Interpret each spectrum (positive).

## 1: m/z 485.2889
85.1013 10
89.0600 11
95.0831 4
98.9843 21
109.1019 4 C8H13+
133.0868 6
155.0083 10
233.0709 5
239.2459 4
313.2754 100 C19H37O3+ (C3H9O6P lost)
314.2770 24
419.1745 6
449.2697 5 C22H42O7P+ (2 H2O lost)
483.7771 5
Call: C22H45O9P, [M+H]+: LPG 16:0 or an isomer (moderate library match). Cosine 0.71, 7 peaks. Observed at 5.5 min.

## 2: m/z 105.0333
77.0385 22 C6H5+ (CO lost)
95.0494 11
97.9911 10
105.0335 100 C7H5O+ precursor
Call: Ion formula C7H5O+; adduct and structure open. Observed at 1.5 min.

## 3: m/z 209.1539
81.0681 40
95.0849 44 C7H11+ (C6H10O2 lost)
99.0452 30 C5H7O2+ (C8H14 lost)
105.0329 66 C7H5O+ (C6H16O lost)
109.0662 36
109.1012 100 C8H13+ (C5H8O2 lost)
121.1020 29 C9H13+ (C4H8O2 lost)
123.0829 39
135.1158 50 C10H15+ (C3H6O2 lost)
137.0957 33 C9H13O+ (C4H8O lost)
149.0605 80
151.1081 72
165.1664 30
209.1548 63 C13H21O2+ precursor
Call: Ion formula C13H21O2+; adduct and structure open. Observed at 2.9 min.
Candidates for C13H20O2 [M+H]+, with the chance of each: 33% CC(=O)C=CC12OC1(C)CCCC2(C)C; 6% hydroxy-beta-ionone, CC(=O)C=CC1=C(C)CC(O)CC1(C)C; 5% CC1=CC(=O)CC(C)(C)C1C=CC(C)O; 56% other

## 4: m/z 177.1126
91.0531 3
95.0846 4
97.0642 50 C6H9O+ (C2H8O3 lost)
98.0671 2
115.0189 2
119.0492 4
120.0641 2
123.0794 6 C8H11O+ (3 H2O lost)
131.0343 2
138.0265 3
141.0919 100 C8H13O2+ (2 H2O lost)
142.0937 7
159.1028 3
165.0581 2
Call: Likely formula C8H16O4 ([M+H]+, ion C8H17O4+). Observed at 2.5 min.
Candidates for C8H16O4 [M+H]+, with the chance of each: 8% CC(O)C1(O)CCC(O)OC1C (in silico); 4% 2,3-Dihydropyrenophorolic acid, CC(O)CCC(O)CCC(=O)O; 88% other

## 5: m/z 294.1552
86.0958 17 C5H12N+
87.0301 7
88.0389 9 C3H6NO2+
133.1049 7
144.1037 9
210.1160 8
212.1277 6 C11H18NO3+ (CH6O4 lost)
230.1370 24 C11H20NO4+ (CH2O2 + H2O lost)
231.1475 7
248.1484 20 C11H22NO5+ (CH2O2 lost)
258.1350 34 C12H20NO5+ (2 H2O lost)
276.1438 100 C12H22NO6+ (H2O lost)
277.1499 17
278.1201 7
Call: Likely formula C12H23NO7 ([M+H]+, ion C12H24NO7+). Observed at 0.6 min.
Candidates for C12H23NO7 [M+H]+, with the chance of each: 42% CC(C)CC(NC(C=O)C(O)C(O)C(O)CO)C(=O)O; 13% CC(C)CC(NCC(=O)C(O)C(O)C(O)CO)C(=O)O; 3% CC(C)CC(N)C(=O)OC(C=O)C(O)C(O)C(O)CO; 42% other

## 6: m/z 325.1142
85.0288 63 C4H5O2+
97.0278 15 C5H5O2+
115.0460 11
127.0401 82 C6H7O3+ (C6H14O7 lost)
145.0498 100 C6H9O4+ (C6H12O6 lost)
146.0533 12
159.0942 9
161.9048 10
163.0574 15
192.0789 40 C11H12O3+•
193.0539 10
193.0834 10
310.1282 13
322.9825 9
Call: Ion formula C12H21O10+; adduct and structure open. Observed at 2.4 min.

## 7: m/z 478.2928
81.0696 7 C6H9+
98.9831 6 H4O4P+
119.0848 4 C9H11+
208.1685 4
216.0660 4
306.2800 100 C20H36NO+ (C3H9O6P lost)
307.2824 22
308.2859 5
309.2913 4
337.2737 32 C21H37O3+ (C2H8NO4P lost)
338.2751 12
367.2298 4
460.2789 6 C23H43NO6P+ (H2O lost)
478.2949 4 C23H45NO7P+ precursor
Call: Fragments are those of a lysophosphatidylethanolamine. Mass fits LPE 18:2, C23H44NO7P, as [M+H]+. Observed at 4.8 min.

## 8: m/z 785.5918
123.0766 5
149.1338 7 C11H17+
159.1144 5
161.1324 11 C12H17+
201.1772 7
221.1584 7
243.2064 8
258.2276 5
261.1855 5 C17H25O2+
357.2787 100 C24H37O2+
358.2851 38
359.2797 5 C20H39O5+
450.2599 5
463.3417 5 C28H47O5+
Call: Ion formula C48H81O8+; adduct and structure open. Observed at 4.6 min.

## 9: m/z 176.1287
77.0377 5 C6H5+ (C2H13NO3 lost)
81.0690 6 C6H9+ (C2H9NO3 lost)
95.0906 6
97.0643 47 C6H9O+ (C2H9NO2 lost)
99.0767 3
113.0967 5 C7H13O+ (CH5NO2 lost)
113.9279 3
115.0711 3
135.0420 5
136.0429 3
141.0912 100 C8H13O2+ (H2O + NH3 lost)
143.0715 3
154.0560 4
159.1013 17 C8H15O3+ (NH3 lost)
Call: Likely formula C8H14O3 ([M+NH4]+, ion C8H18NO3+). Observed at 2.6 min.

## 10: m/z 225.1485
95.0509 7
99.0446 10 C5H7O2+ (C8H14O lost)
105.0336 5 C7H5O+ (C6H16O2 lost)
109.1029 6
111.0433 7 C6H7O2+ (C7H14O lost)
111.0777 6
121.0653 6 C8H9O+ (C5H12O2 lost)
137.0970 18 C9H13O+ (C4H8O2 lost)
147.1152 8
149.0952 20 C10H13O+ (C3H8O2 lost)
207.1392 100 C13H19O2+ (H2O lost)
208.1421 19
209.1562 7
225.1498 51 C13H21O3+ precursor
Call: Likely formula C13H20O3 ([M+H]+, ion C13H21O3+). Observed at 3.0 min.

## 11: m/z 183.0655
77.0378 12 C6H5+ (C3H6O4 lost)
95.0486 54 C6H7O+ (C3H4O3 lost)
95.0853 7 C7H11+ (C2O4 lost)
123.0430 100 C7H7O2+ (C2H4O2 lost)
124.0468 11
125.0618 13
140.0470 40 C7H8O3+•
151.0736 8
153.0529 14
155.0702 65 C8H11O3+ (CO lost)
165.0943 15
169.0802 9
170.0575 8
183.0653 65 C9H11O4+ precursor
Call: Likely formula C9H10O4 ([M+H]+, ion C9H11O4+). Observed at 2.9 min.
Candidates for C9H10O4 [M+H]+, with the chance of each: 28% Syringaldehyde, COc1cc(C=O)cc(OC)c1O; 3% 5-hydroxy-2,4-dimethoxybenzaldehyde, COc1cc(OC)c(C=O)cc1O; 3% 4-hydroxy-2,5-dimethoxybenzaldehyde, COc1cc(C=O)c(OC)cc1O; 66% other

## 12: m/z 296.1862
96.0815 12 C6H10N+
97.0860 6
110.0586 3
124.0754 12 C7H10NO+ (C9H16O3 lost)
125.0827 9
126.0912 30 C7H12NO+ (C9H14O3 lost)
133.0658 5 C9H9O+ (C7H17NO3 lost)
162.0917 4 C10H12NO+ (C6H14O3 lost)
165.1285 5 C11H17O+ (C5H9NO3 lost)
199.1174 4
250.1804 6 C15H24NO2+ (CH2O2 lost)
268.1944 5
278.1759 8 C16H24NO3+ (H2O lost)
296.1855 100 C16H26NO4+ precursor
Call: Ion formula C16H26NO4+; adduct and structure open. Observed at 2.8 min.

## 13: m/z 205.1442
81.0685 7
95.0839 7
97.0644 33 C6H9O+ (C4H12O3 lost)
123.0805 11 C8H11O+ (C2H10O3 lost)
130.0645 4
141.0910 100 C8H13O2+ (C2H8O2 lost)
142.0962 4
149.0960 13
163.1142 3
169.0860 3
171.1028 3
187.1322 8 C10H19O3+ (H2O lost)
188.0719 3
193.0835 3
Call: Likely formula C10H20O4 ([M+H]+, ion C10H21O4+). Observed at 2.9 min.

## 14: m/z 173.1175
81.0692 2 C6H9+ (C3H8O3 lost)
83.0481 3 C5H7O+ (C4H10O2 lost)
85.0290 6 C4H5O2+ (C5H12O lost)
91.0523 4
93.0700 5 C7H9+ (C2H8O3 lost)
95.0859 37 C7H11+ (C2H6O3 lost)
109.1001 15 C8H13+ (CH2O2 + H2O lost)
113.0582 5
119.0852 13 C9H11+ (3 H2O lost)
137.0972 13 C9H13O+ (2 H2O lost)
138.0958 3
155.0488 2
155.1068 100 C9H15O2+ (H2O lost)
156.1113 9
Call: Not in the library, but it fragments like gamma-Decalactone (CCCCCCC1CCC(=O)O1) offset by +1.9793 = +O -CH2. 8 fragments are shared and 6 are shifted. Likely C9H16O3, observed as [M+H]+. The formula is firmer than the structure. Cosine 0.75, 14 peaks. Observed at 3.3 min.

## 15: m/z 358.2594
81.0691 20 C6H9+
85.0260 5
95.0477 3
95.0847 42 C7H11+
96.0899 3
105.0321 3
123.0450 3 C7H7O2+
137.0952 3 C9H13O+
137.1305 8
144.1028 3 C7H14NO2+
155.1420 18 C10H19O+
163.0742 10 C10H11O2+ (C9H25NO3 lost)
299.1869 3 C16H27O5+ (C3H9N lost)
358.2600 100 C19H36NO5+ precursor
Call: Ion formula C19H36NO5+; adduct and structure open. Observed at 3.4 min.

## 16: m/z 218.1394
99.0433 33 C5H7O2+ (C5H13NO2 lost)
100.0503 4
105.0327 5 C7H5O+ (C3H15NO3 lost)
109.0660 6 C7H9O+ (C3H11NO3 lost)
137.0974 7 C9H13O+ (CH7NO3 lost)
141.0911 4 C8H13O2+ (C2H7NO2 lost)
143.0708 5 C7H11O3+ (C3H9NO lost)
155.1079 13 C9H15O2+ (CH5NO2 lost)
156.1122 7
165.0903 13 C10H13O2+ (2 H2O + NH3 lost)
183.1025 100 C10H15O3+ (H2O + NH3 lost)
184.1014 15
197.0486 4
201.1116 10 C10H17O4+ (NH3 lost)
Call: Ion formula C10H20NO4+; adduct and structure open. Observed at 2.7 min.

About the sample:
Sample origin: Homo sapiens
Instrument: maXis
Preparation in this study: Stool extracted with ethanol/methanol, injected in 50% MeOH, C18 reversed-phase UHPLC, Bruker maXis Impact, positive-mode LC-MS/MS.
Material: stool
Recent antibiotic use: <1 week
Extract: ethanol extraction
Project: CMI - UVA Fecal Metabolomics 10.11.2018
MassIVE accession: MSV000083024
